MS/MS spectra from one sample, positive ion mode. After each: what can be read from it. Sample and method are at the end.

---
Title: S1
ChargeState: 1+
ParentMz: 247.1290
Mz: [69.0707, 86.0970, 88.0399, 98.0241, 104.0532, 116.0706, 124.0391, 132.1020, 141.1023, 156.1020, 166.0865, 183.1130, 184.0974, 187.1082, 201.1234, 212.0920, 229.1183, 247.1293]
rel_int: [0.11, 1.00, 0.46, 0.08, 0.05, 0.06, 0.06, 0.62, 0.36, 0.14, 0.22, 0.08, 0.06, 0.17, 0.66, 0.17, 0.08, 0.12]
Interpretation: Neutral formula C10H18N2O5 ([M+H]+); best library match aspartylleucine, SMILES NC(CC(=O)O)C(=O)NC(CC(C)C)C(=O)O. A positional isomer or stereoisomer could give the same spectrum. Class: Organic acids and derivatives > Carboxylic acids and derivatives. Retention time: 0.5 min.

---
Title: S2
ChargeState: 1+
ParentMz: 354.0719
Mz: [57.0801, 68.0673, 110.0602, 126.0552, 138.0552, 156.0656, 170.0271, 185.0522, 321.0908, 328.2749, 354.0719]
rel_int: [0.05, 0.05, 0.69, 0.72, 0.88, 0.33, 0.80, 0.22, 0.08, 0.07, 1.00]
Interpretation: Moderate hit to 4'-O-Demethyl pantoprazole sulfide, COc1c(CSc2nc3ccc(OC(F)F)cc3[nH]2)[nH]ccc1=O; C15H13F2N3O3S as [M+H]+. The formula is firmer than the structure. Retention time: 3.5 min.

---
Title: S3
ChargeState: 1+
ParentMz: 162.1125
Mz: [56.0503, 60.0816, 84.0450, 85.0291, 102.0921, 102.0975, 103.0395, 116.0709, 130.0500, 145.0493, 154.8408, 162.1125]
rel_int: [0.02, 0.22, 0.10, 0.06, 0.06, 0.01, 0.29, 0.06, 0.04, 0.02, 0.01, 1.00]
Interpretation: Composition C7H16NO3+; not identified further. Retention time: 0.3 min.

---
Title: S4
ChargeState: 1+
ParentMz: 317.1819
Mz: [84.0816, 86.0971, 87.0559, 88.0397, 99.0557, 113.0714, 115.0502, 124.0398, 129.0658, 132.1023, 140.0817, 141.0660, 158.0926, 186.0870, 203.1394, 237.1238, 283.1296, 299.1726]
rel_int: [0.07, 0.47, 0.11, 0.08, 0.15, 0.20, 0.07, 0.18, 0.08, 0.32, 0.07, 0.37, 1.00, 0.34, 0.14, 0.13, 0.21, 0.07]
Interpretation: Ion C13H25N4O5+, likely [M+H]+ of C13H24N4O5; structure open. Class: Polypeptides. Retention time: 0.6 min.
Structure candidates for C13H24N4O5 [M+H]+, most likely first: Asn-Ala-Leu, CC(C)CC(NC(=O)C(C)NC(=O)C(N)CC(N)=O)C(=O)O 19%; Asn-Ala-Ile, CCC(C)C(NC(=O)C(C)NC(=O)C(N)CC(N)=O)C(=O)O 11%; not listed 70%

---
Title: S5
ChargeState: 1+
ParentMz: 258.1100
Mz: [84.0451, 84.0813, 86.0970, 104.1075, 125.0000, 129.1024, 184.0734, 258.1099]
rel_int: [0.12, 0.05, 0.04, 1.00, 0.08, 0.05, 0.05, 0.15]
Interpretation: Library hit: Glycero-3-phosphocholine; C8H20NO6P; [M+H]+; C[N+](C)(C)CCOP(=O)([O-])OCC(O)CO. Belongs to Lipids and lipid-like molecules / Glycerophospholipids. Retention time: 0.3 min.

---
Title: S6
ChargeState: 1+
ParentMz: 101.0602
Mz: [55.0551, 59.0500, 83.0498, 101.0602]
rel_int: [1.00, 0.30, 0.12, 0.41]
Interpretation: Ion C5H9O2+, likely [M+H]+ of C5H8O2; structure open. Retention time: 0.3 min.
Structure candidates for C5H8O2 [M+H]+, most likely first: 5-valerolactone, O=C1CCCCO1 44%; Gamma-Valerolactone, CC1CCC(=O)O1 5%; not listed 51%

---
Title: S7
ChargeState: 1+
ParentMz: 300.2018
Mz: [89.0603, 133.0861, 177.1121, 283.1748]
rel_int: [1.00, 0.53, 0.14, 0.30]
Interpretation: [M+NH4]+ of C12H26O7: Hexaethylene glycol, OCCOCCOCCOCCOCCOCCO. Class: Organooxygen compounds. Retention time: 1.4 min.
Structure candidates for C12H26O7 [M+NH4]+, most likely first: Hexaethylene glycol, OCCOCCOCCOCCOCCOCCO 94%; not listed 6%

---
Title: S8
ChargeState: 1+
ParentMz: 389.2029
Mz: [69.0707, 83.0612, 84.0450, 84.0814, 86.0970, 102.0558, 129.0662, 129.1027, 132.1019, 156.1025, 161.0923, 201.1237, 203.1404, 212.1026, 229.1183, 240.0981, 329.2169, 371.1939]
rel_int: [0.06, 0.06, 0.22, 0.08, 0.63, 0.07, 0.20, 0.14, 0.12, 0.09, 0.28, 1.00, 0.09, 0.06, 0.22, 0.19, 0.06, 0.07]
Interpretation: Ion C16H29N4O7+, likely [M+H]+ of C16H28N4O7; structure open. Class: Polypeptides. Retention time: 0.7 min.
Structure candidates for C16H28N4O7 [M+H]+, most likely first: CCC(C)C(NC(=O)C(N)CC(=O)O)C(=O)NC(C)C(=O)NC(C)C(=O)O (in silico) 11%; not listed 89%

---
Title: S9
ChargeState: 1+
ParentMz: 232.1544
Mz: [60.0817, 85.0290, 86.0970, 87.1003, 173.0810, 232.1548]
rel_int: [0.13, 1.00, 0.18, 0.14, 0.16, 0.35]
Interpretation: Lipid: CAR 4:0 (C11H21NO4, [M+H]+). Branching and the place of the chain on the backbone are not determined. Retention time: 0.6 min.

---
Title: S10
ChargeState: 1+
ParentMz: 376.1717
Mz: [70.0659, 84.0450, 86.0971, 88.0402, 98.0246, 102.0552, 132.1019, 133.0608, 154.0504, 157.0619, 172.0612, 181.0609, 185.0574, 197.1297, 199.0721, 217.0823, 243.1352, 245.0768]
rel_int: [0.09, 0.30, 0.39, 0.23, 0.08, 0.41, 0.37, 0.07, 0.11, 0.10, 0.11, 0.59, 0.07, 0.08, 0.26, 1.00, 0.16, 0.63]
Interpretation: Ion C15H26N3O8+, likely [M+H]+ of C15H25N3O8; structure open. Class: Polypeptides. Retention time: 0.8 min.
Structure candidates for C15H25N3O8 [M+H]+, most likely first: Asp-Glu-Leu, CC(C)CC(NC(=O)C(CCC(=O)O)NC(=O)C(N)CC(=O)O)C(=O)O 10%; Asp-Glu-Ile, CCC(C)C(NC(=O)C(CCC(=O)O)NC(=O)C(N)CC(=O)O)C(=O)O 7%; Glu-Asp-Ile, CCC(C)C(NC(=O)C(CC(=O)O)NC(=O)C(N)CCC(=O)O)C(=O)O 4%; not listed 79%

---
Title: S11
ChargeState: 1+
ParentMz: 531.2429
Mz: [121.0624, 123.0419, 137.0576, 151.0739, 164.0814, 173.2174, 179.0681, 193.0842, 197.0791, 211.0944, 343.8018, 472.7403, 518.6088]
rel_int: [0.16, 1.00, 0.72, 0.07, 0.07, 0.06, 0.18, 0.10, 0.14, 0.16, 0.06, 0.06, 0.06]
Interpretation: Unassigned. Retention time: 5.4 min.

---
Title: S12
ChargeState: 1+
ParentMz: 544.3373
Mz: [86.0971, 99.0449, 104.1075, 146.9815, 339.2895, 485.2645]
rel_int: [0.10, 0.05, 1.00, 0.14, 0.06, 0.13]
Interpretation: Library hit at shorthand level: LPC 18:1 | C26H52NO7P | [M+Na]+. Double-bond position and branching are not determined. (lysophosphatidylcholine). Retention time: 6.4 min.

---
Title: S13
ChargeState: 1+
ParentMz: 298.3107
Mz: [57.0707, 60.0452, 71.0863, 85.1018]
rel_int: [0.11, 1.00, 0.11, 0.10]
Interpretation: Ion C19H40NO+, likely [M+H]+ of C19H39NO; structure open. Retention time: 7.9 min.
Structure candidates for C19H39NO [M+H]+, most likely first: N-heptadecan-2-ylacetamide, CCCCCCCCCCCCCCCC(C)NC(C)=O 10%; N-heptadecylacetamide, CCCCCCCCCCCCCCCCCNC(C)=O 5%; not listed 85%

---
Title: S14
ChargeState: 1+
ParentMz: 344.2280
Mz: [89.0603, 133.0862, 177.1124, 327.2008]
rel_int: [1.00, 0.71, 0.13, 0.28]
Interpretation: [M+NH4]+ of C14H30O8: heptaethylene glycol, OCCOCCOCCOCCOCCOCCOCCO. Class: Organooxygen compounds. Retention time: 2.2 min.
Structure candidates for C14H30O8 [M+NH4]+, most likely first: heptaethylene glycol, OCCOCCOCCOCCOCCOCCOCCO 96%; not listed 4%

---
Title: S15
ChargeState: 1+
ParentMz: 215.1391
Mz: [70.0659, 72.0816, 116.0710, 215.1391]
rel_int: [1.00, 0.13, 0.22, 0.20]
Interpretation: Ion C10H19N2O3+, likely [M+H]+ of C10H18N2O3; structure open. Class: Carboxylic acids and derivatives. Retention time: 0.4 min.

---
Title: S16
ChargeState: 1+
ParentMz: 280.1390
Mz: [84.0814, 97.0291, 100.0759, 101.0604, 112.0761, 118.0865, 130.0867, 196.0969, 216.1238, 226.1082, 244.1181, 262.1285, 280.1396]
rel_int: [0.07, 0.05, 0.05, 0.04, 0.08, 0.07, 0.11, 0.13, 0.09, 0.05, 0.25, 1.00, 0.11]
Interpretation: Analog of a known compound (CC(CO)NC(C=O)C(O)C(O)C(O)CO); mass difference +42.0106, +C2H2O. (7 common, 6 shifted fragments) So [M+H]+ of C11H21NO7. Treat the relationship as a lead only. Retention time: 0.3 min.

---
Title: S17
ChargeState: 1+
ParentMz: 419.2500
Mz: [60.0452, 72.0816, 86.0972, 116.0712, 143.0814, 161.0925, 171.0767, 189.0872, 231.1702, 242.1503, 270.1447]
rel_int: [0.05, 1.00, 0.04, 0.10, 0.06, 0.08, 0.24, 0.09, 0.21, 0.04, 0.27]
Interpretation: Ion C18H35N4O7+, likely [M+H]+ of C18H34N4O7; structure open. Class: Carboxylic acids and derivatives. Retention time: 2.1 min.
Structure candidates for C18H34N4O7 [M+H]+, most likely first: CC(C)CC(NC(=O)C(NC(=O)C(NC(=O)C(N)CO)C(C)O)C(C)C)C(=O)O 22%; CCC(C)C(NC(=O)C(NC(=O)C(NC(=O)C(N)CO)C(C)O)C(C)C)C(=O)O (in silico) 3%; not listed 75%

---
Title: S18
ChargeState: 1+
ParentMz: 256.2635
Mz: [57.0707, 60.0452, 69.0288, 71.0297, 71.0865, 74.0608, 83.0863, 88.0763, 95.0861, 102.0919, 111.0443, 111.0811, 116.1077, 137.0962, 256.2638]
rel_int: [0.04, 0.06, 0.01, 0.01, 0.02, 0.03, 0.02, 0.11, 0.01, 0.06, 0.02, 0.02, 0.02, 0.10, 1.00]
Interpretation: Ion C16H34NO+, likely [M+H]+ of C16H33NO; structure open. Retention time: 7.5 min.
Structure candidates for C16H33NO [M+H]+, most likely first: Palmitamide, CCCCCCCCCCCCCCCC(N)=O 44%; N-tetradecylacetamide, CCCCCCCCCCCCCCNC(C)=O 6%; not listed 50%

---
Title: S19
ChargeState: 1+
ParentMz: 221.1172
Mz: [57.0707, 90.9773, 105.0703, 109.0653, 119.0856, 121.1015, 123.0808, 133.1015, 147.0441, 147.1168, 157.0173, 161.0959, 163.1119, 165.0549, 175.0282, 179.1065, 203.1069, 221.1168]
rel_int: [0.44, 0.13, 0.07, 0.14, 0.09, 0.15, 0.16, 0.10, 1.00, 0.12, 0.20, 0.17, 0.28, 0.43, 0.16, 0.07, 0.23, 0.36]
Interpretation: Ion C13H17O3+, likely [M+H]+ of C13H16O3; structure open. Retention time: 5.9 min.

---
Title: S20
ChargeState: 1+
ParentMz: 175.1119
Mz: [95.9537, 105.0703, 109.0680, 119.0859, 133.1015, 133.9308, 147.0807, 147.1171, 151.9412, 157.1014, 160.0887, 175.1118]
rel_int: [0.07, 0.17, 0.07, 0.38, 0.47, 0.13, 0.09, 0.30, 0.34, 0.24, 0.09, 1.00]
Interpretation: Composition C12H15O+; not identified further. Retention time: 8.3 min.

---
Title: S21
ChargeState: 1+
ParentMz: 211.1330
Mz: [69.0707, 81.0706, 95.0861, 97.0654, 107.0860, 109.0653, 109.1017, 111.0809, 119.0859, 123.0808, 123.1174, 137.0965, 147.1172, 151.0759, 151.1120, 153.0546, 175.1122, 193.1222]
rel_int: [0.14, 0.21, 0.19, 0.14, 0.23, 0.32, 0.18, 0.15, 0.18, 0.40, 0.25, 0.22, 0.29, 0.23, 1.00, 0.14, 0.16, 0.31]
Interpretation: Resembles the [M+H-H2O]+ spectrum of 2-(7-hydroxy-6-methyloctyl)-2H-furan-5-one (CC(O)C(C)CCCCCC1C=CC(=O)O1, m/z 209.1536); the precursor differs by +O -CH2. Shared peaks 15, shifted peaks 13. That gives C12H19O3+. The link is tentative. Retention time: 5.8 min.

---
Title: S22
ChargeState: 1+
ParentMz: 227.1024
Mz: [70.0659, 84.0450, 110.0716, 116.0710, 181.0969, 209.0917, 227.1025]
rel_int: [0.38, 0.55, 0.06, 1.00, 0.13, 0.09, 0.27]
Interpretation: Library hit: PyroGlu-Pro; C10H14N2O4; [M+H]+; O=C1CCC(C(=O)N2CCCC2C(=O)O)N1. Belongs to Organic acids and derivatives > Carboxylic acids and derivatives. Retention time: 0.3 min.

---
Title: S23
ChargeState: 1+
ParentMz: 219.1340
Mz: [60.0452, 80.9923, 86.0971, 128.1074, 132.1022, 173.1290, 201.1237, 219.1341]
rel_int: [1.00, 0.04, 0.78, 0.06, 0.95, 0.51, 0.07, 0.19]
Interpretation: [M+H]+ of Serylleucine (C9H18N2O4); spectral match. CC(C)CC(NC(=O)C(N)CO)C(=O)O Isomers are not excluded. Retention time: 0.5 min.

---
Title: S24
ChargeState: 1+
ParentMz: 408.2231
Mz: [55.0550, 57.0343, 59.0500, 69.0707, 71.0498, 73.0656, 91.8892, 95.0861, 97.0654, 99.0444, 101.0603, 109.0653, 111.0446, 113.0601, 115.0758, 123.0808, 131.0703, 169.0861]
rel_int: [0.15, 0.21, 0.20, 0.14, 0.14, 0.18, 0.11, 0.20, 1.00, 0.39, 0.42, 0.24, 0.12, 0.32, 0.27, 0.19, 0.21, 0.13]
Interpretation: Ion C18H34NO9+, likely [M+NH4]+ of C18H30O9; structure open. Retention time: 4.1 min.

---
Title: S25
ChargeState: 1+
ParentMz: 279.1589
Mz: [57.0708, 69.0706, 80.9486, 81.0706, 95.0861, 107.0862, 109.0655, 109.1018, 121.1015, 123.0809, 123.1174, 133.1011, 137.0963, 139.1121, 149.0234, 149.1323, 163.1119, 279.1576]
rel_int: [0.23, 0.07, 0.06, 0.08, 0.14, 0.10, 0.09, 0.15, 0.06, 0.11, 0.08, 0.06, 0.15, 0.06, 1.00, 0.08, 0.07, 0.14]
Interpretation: Ion C16H23O4+, likely [M+H]+ of C16H22O4; structure open. Class: Benzene and substituted derivatives. Retention time: 6.6 min.
Structure candidates for C16H22O4 [M+H]+, most likely first: Diisobutyl phthalate, CC(C)COC(=O)c1ccccc1C(=O)OCC(C)C 30%; Dibutyl phthalate, CCCCOC(=O)c1ccccc1C(=O)OCCCC 13%; bis(2-methylpropyl) benzene-1,4-dicarboxylate, CC(C)COC(=O)c1ccc(C(=O)OCC(C)C)cc1 4%; not listed 53%

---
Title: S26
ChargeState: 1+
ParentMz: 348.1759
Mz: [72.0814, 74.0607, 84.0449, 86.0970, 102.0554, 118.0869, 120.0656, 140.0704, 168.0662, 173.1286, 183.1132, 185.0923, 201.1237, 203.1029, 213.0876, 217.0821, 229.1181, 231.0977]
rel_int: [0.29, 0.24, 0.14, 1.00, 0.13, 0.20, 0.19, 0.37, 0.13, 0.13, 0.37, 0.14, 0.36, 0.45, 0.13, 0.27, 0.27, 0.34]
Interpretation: Ion C14H26N3O7+, likely [M+H]+ of C14H25N3O7; structure open. Retention time: 0.4 min.
Structure candidates for C14H25N3O7 [M+H]+, most likely first: Leu-Ser-Glu, CC(C)CC(N)C(=O)NC(CO)C(=O)NC(CCC(=O)O)C(=O)O 14%; not listed 86%

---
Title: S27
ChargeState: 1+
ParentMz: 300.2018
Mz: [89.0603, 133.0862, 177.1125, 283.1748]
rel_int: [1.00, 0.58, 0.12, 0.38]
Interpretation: [M+NH4]+ of C12H26O7: Hexaethylene glycol, OCCOCCOCCOCCOCCOCCO. Class: Organooxygen compounds. Retention time: 1.8 min.
Structure candidates for C12H26O7 [M+NH4]+, most likely first: Hexaethylene glycol, OCCOCCOCCOCCOCCOCCO 94%; not listed 6%

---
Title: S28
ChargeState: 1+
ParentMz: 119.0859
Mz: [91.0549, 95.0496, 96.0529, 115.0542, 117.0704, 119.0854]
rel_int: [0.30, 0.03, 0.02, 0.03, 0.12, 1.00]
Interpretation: Composition C9H11+; not identified further. Retention time: 7.5 min.

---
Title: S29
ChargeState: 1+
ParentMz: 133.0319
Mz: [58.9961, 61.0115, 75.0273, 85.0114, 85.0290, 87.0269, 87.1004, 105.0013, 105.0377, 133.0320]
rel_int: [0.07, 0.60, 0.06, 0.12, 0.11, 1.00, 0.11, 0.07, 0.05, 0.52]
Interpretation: Ion C5H9O2S+, likely [M+H]+ of C5H8O2S; structure open. Class: Lactones. Retention time: 0.3 min.
Structure candidates for C5H8O2S [M+H]+, most likely first: 3-methylsulfanyloxolan-2-one, CSC1CCOC1=O 42%; not listed 58%

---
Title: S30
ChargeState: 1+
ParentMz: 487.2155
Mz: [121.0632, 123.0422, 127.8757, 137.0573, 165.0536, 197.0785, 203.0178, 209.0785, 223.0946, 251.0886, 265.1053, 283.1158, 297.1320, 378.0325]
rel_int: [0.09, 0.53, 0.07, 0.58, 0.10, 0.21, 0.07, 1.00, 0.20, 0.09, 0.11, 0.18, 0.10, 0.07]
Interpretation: Not annotated. Retention time: 4.3 min.

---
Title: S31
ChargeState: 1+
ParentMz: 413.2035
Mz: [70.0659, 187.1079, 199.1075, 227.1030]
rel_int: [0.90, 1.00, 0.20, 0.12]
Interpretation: Ion C18H29N4O7+, likely [M+H]+ of C18H28N4O7; structure open. Class: Polypeptides. Retention time: 0.4 min.
Structure candidates for C18H28N4O7 [M+H]+, most likely first: CC(NC(=O)C1CCCN1C(=O)C(CCC(=O)O)NC(=O)C1CCCN1)C(=O)O (in silico) 14%; not listed 86%

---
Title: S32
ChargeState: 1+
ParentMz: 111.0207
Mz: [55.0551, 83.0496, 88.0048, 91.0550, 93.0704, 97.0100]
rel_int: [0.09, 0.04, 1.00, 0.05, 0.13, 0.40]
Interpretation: No confident match or formula. Retention time: 7.9 min.

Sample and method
Organism: Homo sapiens
Acquired on: Q Exactive
Preparation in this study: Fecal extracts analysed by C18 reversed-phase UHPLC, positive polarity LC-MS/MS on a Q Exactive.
Sample: method: C18 RP-UHPLC, positive LC-MS/MS, Q Exactive; time: day 01; material: feces
Project: SEED - Hyperbaric Follow-Up Nov 2020
